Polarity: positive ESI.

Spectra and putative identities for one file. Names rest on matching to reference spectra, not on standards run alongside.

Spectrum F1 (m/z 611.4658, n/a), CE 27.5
  611.466|1000 precursor
  335.258|210 C21H35O3+
  333.242|115 C21H33O3+
  259.206|153 C18H27O+
  173.133|107 C13H17+
  171.116|112 C13H15+
  159.117|171 C12H15+
  157.101|106 C12H13+
  147.117|154 C11H15+
  145.101|194 C11H13+
  143.085|124 C11H11+
  135.117|131 C10H15+
  133.101|230 C10H13+
  131.086|224 C10H11+
  121.101|151 C9H13+
  119.086|277 C9H11+
  117.070|124 C9H9+
  109.101|138 C8H13+
  107.086|221 C8H11+
  105.070|291 C8H9+
  95.086|397 C7H11+
  93.070|369 C7H9+
  91.055|282 C7H7+
  81.070|477 C6H9+
  79.055|327 C6H7+
  69.071|171 C5H9+
  67.055|426 C5H7+
  55.055|170 C4H7+
ID: The ion is C39H63O5+.

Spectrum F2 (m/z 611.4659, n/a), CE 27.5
  611.465|1000 precursor
  335.258|165 C21H35O3+
  259.205|158 C18H27O+
  173.132|101 C13H17+
  171.117|110 C13H15+
  161.132|100 C12H17+
  159.117|152 C12H15+
  157.101|107 C12H13+
  147.117|148 C11H15+
  145.101|186 C11H13+
  143.085|101 C11H11+
  135.117|102 C10H15+
  133.101|182 C10H13+
  131.085|181 C10H11+
  121.101|142 C9H13+
  119.086|224 C9H11+
  117.070|122 C9H9+
  109.101|116 C8H13+
  107.086|200 C8H11+
  105.070|286 C8H9+
  95.086|313 C7H11+
  93.070|336 C7H9+
  91.055|263 C7H7+
  81.070|396 C6H9+
  79.055|273 C6H7+
  69.071|144 C5H9+
  67.055|372 C5H7+
  55.055|155 C4H7+
ID: The ion is C39H63O5+.

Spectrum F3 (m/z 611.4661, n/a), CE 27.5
  611.466|1000 precursor
  335.258|164 C21H35O3+
  333.242|123 C21H33O3+
  259.206|185 C18H27O+
  171.117|122 C13H15+
  161.132|117 C12H17+
  159.117|159 C12H15+
  157.101|110 C12H13+
  147.117|168 C11H15+
  145.101|197 C11H13+
  143.085|123 C11H11+
  135.117|115 C10H15+
  133.101|207 C10H13+
  131.085|202 C10H11+
  121.101|164 C9H13+
  119.086|288 C9H11+
  117.070|124 C9H9+
  109.101|133 C8H13+
  107.086|207 C8H11+
  105.070|310 C8H9+
  95.086|330 C7H11+
  93.070|338 C7H9+
  91.055|319 C7H7+
  81.070|422 C6H9+
  79.055|319 C6H7+
  69.071|163 C5H9+
  67.055|425 C5H7+
  55.055|174 C4H7+
ID: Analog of DG 36:6; mass difference -2.0157, -H2. Likely C39H62O5, observed as [M+H]+. Reads as two fewer hydrogens (one more ring or double bond). Treat the relationship as a lead only.

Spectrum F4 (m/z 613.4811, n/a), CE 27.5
  613.482|1000 precursor
  595.470|103 C39H63O4+ (loss of H2O)
  335.258|163 C21H35O3+
  261.221|100 C18H29O+
  259.205|88 C18H27O+
  173.132|98 C13H17+
  161.132|96 C12H17+
  159.117|103 C12H15+
  147.117|130 C11H15+
  145.101|131 C11H13+
  135.117|122 C10H15+
  133.101|160 C10H13+
  131.085|160 C10H11+
  121.101|158 C9H13+
  119.086|192 C9H11+
  117.070|82 C9H9+
  109.101|203 C8H13+
  107.086|202 C8H11+
  105.070|189 C8H9+
  95.086|382 C7H11+
  93.070|299 C7H9+
  91.055|177 C7H7+
  83.086|79 C6H11+
  81.070|466 C6H9+
  79.055|207 C6H7+
  69.071|152 C5H9+
  67.055|411 C5H7+
  55.055|139 C4H7+
ID: Ion C39H65O5+, likely [M+H]+ of C39H64O5; structure open. Likely class: Glycerolipids.

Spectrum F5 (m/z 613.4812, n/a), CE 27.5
  613.481|1000 precursor
  595.471|94 C39H63O4+ (loss of H2O)
  337.272|75
  335.258|122 C21H35O3+
  261.221|72 C18H29O+
  173.132|92 C13H17+
  161.132|70 C12H17+
  159.117|106 C12H15+
  147.116|109 C11H15+
  145.101|129 C11H13+
  135.117|104 C10H15+
  133.101|139 C10H13+
  131.085|149 C10H11+
  123.117|66 C9H15+
  121.101|118 C9H13+
  119.086|174 C9H11+
  109.101|179 C8H13+
  107.086|172 C8H11+
  105.070|157 C8H9+
  95.086|305 C7H11+
  93.070|271 C7H9+
  91.055|161 C7H7+
  83.086|77 C6H11+
  81.070|395 C6H9+
  79.055|207 C6H7+
  69.071|124 C5H9+
  67.055|393 C5H7+
  55.055|136 C4H7+
ID: Ion C39H65O5+, likely [M+H]+ of C39H64O5; structure open. Likely class: Glycerolipids.

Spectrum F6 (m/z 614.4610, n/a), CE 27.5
  547.399|351 C33H55O6+ (loss of CH9NO2)
  529.388|758 C33H53O5+ (loss of CH11NO3)
  415.253|160
  337.273|767 C21H37O3+
  267.159|1000 C15H23O4+
  193.123|169 C12H17O2+
  147.116|138 C11H15+
  133.101|169 C10H13+
  133.086|167
  131.086|136 C10H11+
  121.101|148 C9H13+
  119.086|270 C9H11+
  109.101|243 C8H13+
  107.086|197 C8H11+
  105.070|227 C8H9+
  95.086|492 C7H11+
  95.049|242 C6H7O+
  93.070|278 C7H9+
  91.055|277 C7H7+
  89.060|277
  83.086|248 C6H11+
  81.070|601 C6H9+
  81.034|696 C5H5O+
  79.055|260 C6H7+
  69.071|261 C5H9+
  67.055|522 C5H7+
  57.034|146 C3H5O+
  55.055|211 C4H7+
ID: Ion C34H64NO8+, likely [M+NH4]+ of C34H60O8; structure open.

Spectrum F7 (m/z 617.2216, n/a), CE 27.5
  381.096|55 C21H17O7+
  363.086|39
  339.086|32
  327.143|31
  315.085|64 C17H15O6+
  309.132|51
  273.075|1000 C15H13O5+
  261.039|52 C13H9O6+
  201.112|31
  195.029|171 C9H7O5+
  171.029|342 C7H7O5+
  165.091|238 C10H13O2+
  153.018|740 C7H5O4+
  147.044|204 C9H7O2+
  137.096|309 C9H13O+
  119.049|44 C8H7O+
  109.101|152 C8H13+
  109.029|42 C6H5O2+
  81.070|36
  81.034|53 C5H5O+
  67.055|74 C5H7+
  67.019|54 C4H3O+
ID: Ion C31H37O13+, likely [M+H]+ of C31H36O13; structure open. Likely class: Flavonoids.

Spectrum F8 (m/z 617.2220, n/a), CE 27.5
  381.096|50 C21H17O7+
  363.086|35
  339.085|37
  327.143|35
  315.086|61 C17H15O6+
  309.133|62 C16H21O6+
  273.075|1000 C15H13O5+
  261.039|54 C13H9O6+
  201.112|31
  195.029|174 C9H7O5+
  171.029|370 C7H7O5+
  165.091|225 C10H13O2+
  153.018|711 C7H5O4+
  147.044|197 C9H7O2+
  137.096|327 C9H13O+
  119.049|45 C8H7O+
  109.101|166 C8H13+
  109.029|38
  95.086|31
  85.029|34
  81.070|41 C6H9+
  81.034|50 C5H5O+
  67.055|76 C5H7+
  67.019|62 C4H3O+
ID: Ion C31H37O13+, likely [M+H]+ of C31H36O13; structure open. Likely class: Flavonoids.

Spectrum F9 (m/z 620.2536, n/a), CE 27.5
  375.143|54
  243.086|155 C11H15O6+
  227.091|50 C11H15O5+
  225.075|613 C11H13O5+
  207.065|41 C11H11O4+
  195.065|141 C10H11O4+
  183.065|1000 C9H11O4+
  179.070|113 C10H11O3+
  177.054|37
  167.070|468 C9H11O3+
  165.054|65 C9H9O3+
  163.075|143 C10H11O2+
  155.070|367 C8H11O3+
  151.075|41 C9H11O2+
  147.044|102 C9H7O2+
  140.047|157 C7H8O3+•
  137.059|116 C8H9O2+
  133.028|99 C8H5O2+
  131.049|183 C9H7O+
  123.044|653 C7H7O2+
  119.049|75 C8H7O+
  103.054|46 C8H7+
  95.049|443 C6H7O+
  91.055|49 C7H7+
  61.029|48 C2H5O2+
  53.039|36
ID: Ion C27H42NO15+, likely [M+NH4]+ of C27H38O15; structure open.
Chance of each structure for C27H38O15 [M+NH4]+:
COc1cc(C(O)C(CO)Oc2c(OC)cc(C(O)C(O)CO)cc2OC)ccc1OC1OC(CO)C(O)C(O)C1O (in silico) 9%
COc1cc(C(OC2OC(CO)C(O)C(O)C2O)C(CO)Oc2c(OC)cc(C(O)C(O)CO)cc2OC)ccc1O (in silico) 5%
not listed 86%

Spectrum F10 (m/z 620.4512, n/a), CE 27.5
  561.248|519
  557.379|278
  539.373|912 C34H51O5+ (loss of C2H11NO2)
  533.252|269
  333.242|706 C21H33O3+
  281.174|1000 C16H25O4+
  279.158|241 C16H23O4+
  259.205|884 C18H27O+
  241.194|402
  207.137|323
  171.116|428 C13H15+
  161.132|376 C12H17+
  147.117|600 C11H15+
  145.101|313 C11H13+
  133.101|449 C10H13+
  131.085|273 C10H11+
  121.101|271 C9H13+
  119.086|634 C9H11+
  107.086|414 C8H11+
  105.070|669 C8H9+
  95.086|438 C7H11+
  93.070|912 C7H9+
  91.055|661 C7H7+
  81.070|603 C6H9+
  79.055|592 C6H7+
  69.070|232 C5H9+
  67.055|693 C5H7+
  55.055|256 C4H7+
ID: The ion is C36H62NO7+.

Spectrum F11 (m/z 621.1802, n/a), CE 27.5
  433.112|116 C21H21O10+
  287.054|1000 C15H11O6+
  189.075|93 C8H13O5+
  129.055|247 C6H9O3+
  111.044|112 C6H7O2+
  85.029|41 C4H5O2+
  83.050|102 C5H7O+
  71.050|42 C4H7O+
  69.034|399 C4H5O+
ID: Ion C29H33O15+, likely [M+H]+ of C29H32O15; structure open.

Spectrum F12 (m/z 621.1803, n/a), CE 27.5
  287.055|100 C15H11O6+
  189.076|242 C8H13O5+
  171.065|990 C8H11O4+
  129.055|172 C6H9O3+
  127.039|50 C6H7O3+
  111.044|251 C6H7O2+
  85.029|1000 C4H5O2+
  83.050|499 C5H7O+
  55.055|57 C4H7+
ID: The ion is C29H33O15+. Likely class: Flavonoids.

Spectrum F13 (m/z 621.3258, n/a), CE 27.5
  621.325|868 precursor
  603.316|170 C33H47O10+ (loss of H2O)
  287.055|148 C15H11O6+
  267.158|147 C15H23O4+
  211.132|419 C12H19O3+
  193.122|297 C12H17O2+
  147.117|195 C11H15+
  131.085|158 C10H11+
  129.070|152 C10H9+
  123.117|225 C9H15+
  119.086|237 C9H11+
  109.029|226 C6H5O2+
  107.086|160 C8H11+
  105.070|294 C8H9+
  97.029|170 C5H5O2+
  95.086|180 C7H11+
  95.049|366 C6H7O+
  93.070|237 C7H9+
  91.055|400 C7H7+
  85.029|206 C4H5O2+
  83.086|203 C6H11+
  83.050|175 C5H7O+
  81.070|411 C6H9+
  81.034|1000 C5H5O+
  79.055|343 C6H7+
  69.034|218 C4H5O+
  67.055|340 C5H7+
  55.055|205 C4H7+
ID: Ion formula probably C33H49O11+.

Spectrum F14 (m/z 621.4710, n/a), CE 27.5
  603.461|473 C37H63O6+ (loss of H2O)
  561.250|155
  365.231|134 C21H33O5+
  347.221|99 C21H31O4+
  313.273|465 C19H37O3+
  291.195|1000 C18H27O3+
  273.185|367 C18H25O2+
  217.158|133 C15H21O+
  145.101|103 C11H13+
  135.080|462 C9H11O+
  131.085|172 C10H11+
  113.060|309 C6H9O2+
  109.065|586 C7H9O+
  107.086|140 C8H11+
  105.070|163 C8H9+
  95.086|231 C7H11+
  95.050|559 C6H7O+
  93.070|206 C7H9+
  91.055|244 C7H7+
  85.065|104 C5H9O+
  81.070|267 C6H9+
  79.055|245 C6H7+
  71.086|168 C5H11+
  69.071|100 C5H9+
  67.055|523 C5H7+
  57.071|295 C4H9+
  57.034|228 C3H5O+
  55.055|100 C4H7+
ID: The ion is C37H65O7+.

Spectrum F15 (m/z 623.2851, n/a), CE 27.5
  623.285|1000 precursor
  605.275|48 C36H37N4O5+ (loss of H2O)
  563.264|106 C34H35N4O4+ (loss of C2H4O2)
  546.258|31
  545.254|513 C34H33N4O3+ (loss of C2H6O3)
  531.239|55 C33H31N4O3+ (loss of C3H8O3)
  517.261|41
  503.244|32
  487.251|38
  485.233|57
  477.229|28 C30H29N4O2+
  473.236|32
  472.226|41
  462.202|20
  461.234|20
  460.227|23 C32H30NO2+
  459.214|45
  458.249|25 C33H32NO+
  444.237|22
  443.224|40 C30H27N4+
  429.208|66
  415.193|17
ID: Ion C36H39N4O6+, likely [M+H]+ of C36H38N4O6; structure open. Likely class: Tetrapyrroles and derivatives.
Chance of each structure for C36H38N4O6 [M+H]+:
C=Cc1c(C)c2cc3nc(cc4nc(cc5[nH]c(cc1[nH]2)c(C)c5CCC(=O)O)C(CCC(=O)O)=C4C)C(C)=C3C(C)OC(C)=O 10%
C=Cc1c(C)c2cc3nc(cc4nc(cc5[nH]c(cc1[nH]2)c(C)c5C(C)OC(C)=O)C(C)=C4CCC(=O)O)C(CCC(=O)O)=C3C 5%
not listed 85%

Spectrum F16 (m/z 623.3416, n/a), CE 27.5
  623.341|223 precursor
  461.289|702 C27H41O6+
  443.279|1000 C27H39O5+
  387.253|152 C24H35O4+
  369.242|244 C24H33O3+
  351.232|361 C24H31O2+
  157.101|138 C12H13+
  155.085|145 C12H11+
  145.101|160 C11H13+
  143.085|200 C11H11+
  133.101|146 C10H13+
  131.085|315 C10H11+
  129.070|278 C10H9+
  119.086|182 C9H11+
  117.070|236 C9H9+
  107.086|167 C8H11+
  105.070|305 C8H9+
  97.029|137 C5H5O2+
  95.086|214 C7H11+
  93.070|289 C7H9+
  91.055|362 C7H7+
  85.029|206 C4H5O2+
  81.070|391 C6H9+
  81.034|178 C5H5O+
  79.055|277 C6H7+
  67.055|341 C5H7+
  61.029|200 C2H5O2+
  55.055|168 C4H7+
ID: The ion is C33H51O11+.

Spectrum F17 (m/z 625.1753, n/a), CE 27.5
  318.069|33
  317.065|1000 C16H13O7+
  302.042|98
  285.039|34 C15H9O6+
  274.047|32
  153.018|40 C7H5O4+
  129.055|34 C6H9O3+
  85.029|151 C4H5O2+
  71.050|109 C4H7O+
ID: [M+H]+, C28H32O16, COc1cc(-c2oc3cc(O)cc(O)c3c(=O)c2OC2OC(COC3OC(C)C(O)C(O)C3O)C(O)C(O)C2O)ccc1O, isorhamnetin-3-O-rutinoside [level 2] Alternative with the same formula: COc1cc(-c2oc3cc(O)cc(O)c3c(=O)c2OCC2OC(OC3OC(C)C(O)C(O)C3O)C(O)C(O)C2O)ccc1O. Belongs to Flavonoids.

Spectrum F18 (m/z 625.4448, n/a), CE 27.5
  625.445|1000 precursor
  607.434|699 C39H59O5+ (loss of H2O)
  349.237|324 C21H33O4+
  333.242|244 C21H33O3+
  275.200|445 C18H27O2+
  259.205|254 C18H27O+
  171.116|221 C13H15+
  159.117|272 C12H15+
  157.101|223 C12H13+
  147.117|253 C11H15+
  145.101|310 C11H13+
  143.085|220 C11H11+
  133.101|410 C10H13+
  131.085|348 C10H11+
  119.086|482 C9H11+
  117.070|208 C9H9+
  107.086|289 C8H11+
  105.070|667 C8H9+
  97.065|372 C6H9O+
  95.086|399 C7H11+
  93.070|442 C7H9+
  91.055|510 C7H7+
  81.070|613 C6H9+
  79.055|441 C6H7+
  69.071|714 C5H9+
  67.055|546 C5H7+
  55.055|226 C4H7+
  55.019|278 C3H3O+
ID: Ion formula probably C39H61O6+.

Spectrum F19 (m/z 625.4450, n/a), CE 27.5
  625.445|1000 precursor
  607.434|502 C39H59O5+ (loss of H2O)
  349.237|193 C21H33O4+
  275.200|256 C18H27O2+
  171.116|168 C13H15+
  159.117|204 C12H15+
  157.101|182 C12H13+
  147.117|190 C11H15+
  145.101|264 C11H13+
  143.085|192 C11H11+
  133.101|294 C10H13+
  131.085|304 C10H11+
  121.101|164 C9H13+
  119.086|378 C9H11+
  117.070|180 C9H9+
  109.101|167 C8H13+
  107.086|267 C8H11+
  105.070|497 C8H9+
  97.065|243 C6H9O+
  95.086|351 C7H11+
  93.070|438 C7H9+
  91.055|467 C7H7+
  81.070|546 C6H9+
  79.055|403 C6H7+
  69.071|544 C5H9+
  67.055|533 C5H7+
  55.055|246 C4H7+
  55.019|182 C3H3O+
ID: Ion formula probably C39H61O6+.

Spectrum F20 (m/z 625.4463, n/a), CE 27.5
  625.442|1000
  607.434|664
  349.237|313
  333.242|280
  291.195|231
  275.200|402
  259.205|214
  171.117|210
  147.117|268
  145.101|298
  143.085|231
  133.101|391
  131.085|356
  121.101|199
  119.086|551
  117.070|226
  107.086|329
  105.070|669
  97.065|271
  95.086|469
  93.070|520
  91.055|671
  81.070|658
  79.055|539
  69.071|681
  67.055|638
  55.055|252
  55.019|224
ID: Unknown.
